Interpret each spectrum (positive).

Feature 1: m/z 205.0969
(203.011,14)
(189.073,12)
(188.069,100) <C11H10NO2+>
(176.981,15)
(146.060,72) <C9H8NO+>
(143.070,17)
(138.038,15)
(137.968,12)
(132.082,23) <C9H10N+>
(130.067,12) <C9H8N+>
(128.952,12)
(122.977,14)
(118.064,55) <C8H8N+>
(117.058,17)
Annotation: Ion formula C11H13N2O2+; adduct and structure open. (p = 0.99). It comes off at 1.2 min.
Structure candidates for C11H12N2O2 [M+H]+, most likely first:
- Tryptophan, NC(Cc1c[nH]c2ccccc12)C(=O)O: 0.24
- none of these: 0.76

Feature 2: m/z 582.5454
(580.523,6)
(580.425,24)
(567.539,6)
(565.536,29)
(564.532,41) <C36H70NO3+>
(438.514,7)
(428.796,7)
(300.286,47) <C18H38NO2+>
(284.286,9)
(283.279,45)
(282.279,100) <C18H36NO+>
(239.240,8)
(144.074,6)
(97.092,6)
Annotation: Ion C36H72NO4+, likely [M+H]+ of C36H71NO4; structure open. (p = 0.92). It comes off at 12.3 min.

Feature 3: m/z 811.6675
(811.674,13) <C47H92N2O6P+ (precursor)>
(809.581,10)
(681.523,9) <C40H74O6P+>
(615.615,7)
(605.528,9)
(482.237,7)
(471.325,7) <C26H48O5P+>
(422.297,7)
(288.919,8)
(260.164,8) <C16H22NO2+>
(254.898,7)
(184.072,100) <C5H15NO4P+>
(133.102,7) <C10H13+>
(125.001,11) <C2H6O4P+>
Annotation: Fragments are those of a sphingomyelin. Mass fits SM 42:3;O2, C47H91N2O6P, as [M+H]+. Sum composition; the individual chains are not resolved. It comes off at 12.5 min.

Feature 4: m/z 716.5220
(716.522,60) <C39H75NO8P+ (precursor)>
(714.487,18)
(713.496,33)
(577.552,16)
(577.510,23)
(576.507,36)
(575.503,100) <C37H67O4+>
(325.273,24) <C20H37O3+>
(294.279,21) <C19H36NO+>
(251.233,15)
(164.008,13)
(150.129,15)
(135.121,15)
(111.084,12)
Annotation: [M+H]+ of PE 34:2, C39H74NO8P (rule-based lipid annotation). It comes off at 13.4 min.

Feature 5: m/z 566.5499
(566.553,22) <C36H72NO3+ (precursor)>
(564.554,11)
(564.455,9)
(526.414,9)
(430.908,8)
(329.324,7)
(328.323,32) <C20H42NO2+>
(311.313,13)
(310.310,67) <C20H40NO+>
(300.290,32) <C18H38NO2+>
(283.282,27)
(282.278,100) <C18H36NO+>
(226.949,8)
(150.126,7) <C10H16N+>
Annotation: Ion C36H72NO3+, likely [M+H]+ of C36H71NO3; structure open. (p = 0.95). It comes off at 14.0 min.
Structure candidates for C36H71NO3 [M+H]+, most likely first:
- CCCCCCCCCCCCCCCCCC(=O)NCCOC(=O)CCCCCCCCCCCCCCC (in silico): 0.08
- CCCCCCCCCCCCCCCCCC(=O)OCCNC(=O)CCCCCCCCCCCCCCC (in silico): 0.06
- N-hexadecanoyl-N-(2-hydroxyethyl)octadecanamide, CCCCCCCCCCCCCCCCCC(=O)N(CCO)C(=O)CCCCCCCCCCCCCCC: 0.05
- none of these: 0.81

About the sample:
Source: Veillonella oral taxon 158
MS platform: maXis
Preparation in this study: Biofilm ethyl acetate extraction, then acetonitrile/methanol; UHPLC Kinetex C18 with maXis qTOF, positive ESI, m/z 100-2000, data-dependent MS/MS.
Material: biofilm extract
Project: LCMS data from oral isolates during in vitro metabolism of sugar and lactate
Keywords: oral bacteria
